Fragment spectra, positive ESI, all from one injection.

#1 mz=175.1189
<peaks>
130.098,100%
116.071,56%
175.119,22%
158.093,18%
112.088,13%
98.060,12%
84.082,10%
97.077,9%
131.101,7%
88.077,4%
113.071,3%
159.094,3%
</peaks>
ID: Ion formula C6H15N4O2+; adduct and structure open. Class: Carboxylic acids and derivatives. Confidence 1.00. Observed at 37 s.

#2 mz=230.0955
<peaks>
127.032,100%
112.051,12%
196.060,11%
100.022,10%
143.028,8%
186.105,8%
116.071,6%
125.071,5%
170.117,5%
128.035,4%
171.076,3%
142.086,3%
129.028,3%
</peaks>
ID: Ion formula C9H16N3O2S+; adduct and structure open. Class: Carboxylic acids and derivatives. Confidence 1.00. Observed at 41 s.

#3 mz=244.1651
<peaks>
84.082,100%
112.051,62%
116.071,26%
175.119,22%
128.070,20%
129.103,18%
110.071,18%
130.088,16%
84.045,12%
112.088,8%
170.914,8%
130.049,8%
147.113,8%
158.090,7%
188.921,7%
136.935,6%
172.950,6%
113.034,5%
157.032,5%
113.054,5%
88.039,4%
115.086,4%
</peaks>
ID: Ion C11H22N3O3+, likely [M+H]+ of C11H21N3O3; structure open. Class: Carboxylic acids and derivatives. Confidence 0.90. Observed at 48 s.

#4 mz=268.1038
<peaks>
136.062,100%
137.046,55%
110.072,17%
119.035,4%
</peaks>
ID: Adenosine, Nc1ncnc2c1ncn2C1OC(CO)C(O)C1O; C10H13N5O4, [M+H]+. No standard was run. Class: Purine nucleosides. Confidence 0.90. Observed at 58 s.
Structure candidates for C10H13N5O4 [M+H]+, most likely first: Adenosine, Nc1ncnc2c1ncn2C1OC(CO)C(O)C1O (0.90) | something else (0.10)

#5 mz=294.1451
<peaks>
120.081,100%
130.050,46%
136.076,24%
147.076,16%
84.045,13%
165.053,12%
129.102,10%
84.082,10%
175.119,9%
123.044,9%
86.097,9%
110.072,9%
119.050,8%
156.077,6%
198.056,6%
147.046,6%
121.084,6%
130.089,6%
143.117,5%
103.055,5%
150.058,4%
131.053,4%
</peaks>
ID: Level 3: C14H19N3O4 | [M+H]+ | Phe-Gln or isomer | NC(=O)CCC(NC(=O)C(N)Cc1ccccc1)C(=O)O. Belongs to Organic acids and derivatives > Carboxylic acids and derivatives. Observed at 73 s.

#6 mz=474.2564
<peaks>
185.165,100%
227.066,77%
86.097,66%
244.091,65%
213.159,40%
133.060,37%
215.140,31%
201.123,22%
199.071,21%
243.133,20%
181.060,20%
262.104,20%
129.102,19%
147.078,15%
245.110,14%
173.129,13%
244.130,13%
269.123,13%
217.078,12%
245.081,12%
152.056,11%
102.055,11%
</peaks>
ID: Ion C20H36N5O8+, likely [M+H]+ of C20H35N5O8; structure open. Confidence 0.96. Observed at 79 s.

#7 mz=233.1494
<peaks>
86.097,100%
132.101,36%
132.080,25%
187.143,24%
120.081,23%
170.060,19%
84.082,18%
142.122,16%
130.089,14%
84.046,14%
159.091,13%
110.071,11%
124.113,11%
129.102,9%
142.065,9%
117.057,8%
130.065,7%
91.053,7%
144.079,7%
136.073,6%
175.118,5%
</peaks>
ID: Ion C10H21N2O4+, likely [M+H]+ of C10H20N2O4; structure open. Class: Carboxylic acids and derivatives. Confidence 0.96. Observed at 89 s.
Structure candidates for C10H20N2O4 [M+H]+, most likely first: 2-[(3-amino-2-hydroxybutanoyl)amino]-4-methylpentanoic acid, CC(C)CC(NC(=O)C(O)C(C)N)C(=O)O (0.28) | something else (0.72)

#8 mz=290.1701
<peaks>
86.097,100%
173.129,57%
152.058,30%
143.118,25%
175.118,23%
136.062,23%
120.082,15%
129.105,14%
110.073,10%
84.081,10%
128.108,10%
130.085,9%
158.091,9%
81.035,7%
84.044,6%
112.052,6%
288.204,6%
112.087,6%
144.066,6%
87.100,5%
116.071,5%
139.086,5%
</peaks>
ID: Ion formula C12H24N3O5+; adduct and structure open. Confidence 0.91. Observed at 97 s.

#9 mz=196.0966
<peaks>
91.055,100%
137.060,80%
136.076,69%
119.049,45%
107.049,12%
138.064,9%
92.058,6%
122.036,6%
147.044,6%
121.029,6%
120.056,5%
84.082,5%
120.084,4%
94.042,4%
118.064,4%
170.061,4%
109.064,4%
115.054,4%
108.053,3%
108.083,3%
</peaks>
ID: C10H13NO3, seen as [M+H]+. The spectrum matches Tyrosine methyl ester, COC(=O)C(N)Cc1ccc(O)cc1 (MSI level 2). Observed at 107 s.

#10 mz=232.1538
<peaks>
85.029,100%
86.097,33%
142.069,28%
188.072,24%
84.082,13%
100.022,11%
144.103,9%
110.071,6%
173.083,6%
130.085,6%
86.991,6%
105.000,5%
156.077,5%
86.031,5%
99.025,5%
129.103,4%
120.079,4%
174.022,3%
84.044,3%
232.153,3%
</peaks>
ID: Fragments are those of a acylcarnitine. Mass fits CAR 4:0, C11H21NO4, as [M+H]+. Observed at 114 s.

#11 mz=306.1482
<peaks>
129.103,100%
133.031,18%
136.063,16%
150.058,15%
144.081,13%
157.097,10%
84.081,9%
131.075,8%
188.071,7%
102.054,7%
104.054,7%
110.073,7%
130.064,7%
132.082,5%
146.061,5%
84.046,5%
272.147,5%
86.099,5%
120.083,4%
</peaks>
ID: Ion C12H24N3O4S+, likely [M+H]+ of C12H23N3O4S; structure open. Class: Carboxylic acids and derivatives. Confidence 0.92. Observed at 151 s.
Structure candidates for C12H23N3O4S [M+H]+, most likely first: Gly-Val-Met, CSCCC(NC(=O)C(NC(=O)CN)C(C)C)C(=O)O (0.18) | something else (0.82)

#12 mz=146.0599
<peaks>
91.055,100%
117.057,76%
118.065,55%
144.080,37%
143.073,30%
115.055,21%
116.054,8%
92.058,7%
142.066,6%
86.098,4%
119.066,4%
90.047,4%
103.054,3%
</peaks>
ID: Ion formula C9H8NO+; adduct and structure open. Class: Indoles and derivatives. Confidence 1.00. Observed at 153 s.

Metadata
Organism: Kyphosus cinerascens
Acquired on: maXis
Preparation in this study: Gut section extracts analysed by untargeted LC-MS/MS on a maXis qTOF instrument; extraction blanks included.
Sample metadata: setting: wild-caught; treatment: wild diet; material: pyloric caeca
Dataset: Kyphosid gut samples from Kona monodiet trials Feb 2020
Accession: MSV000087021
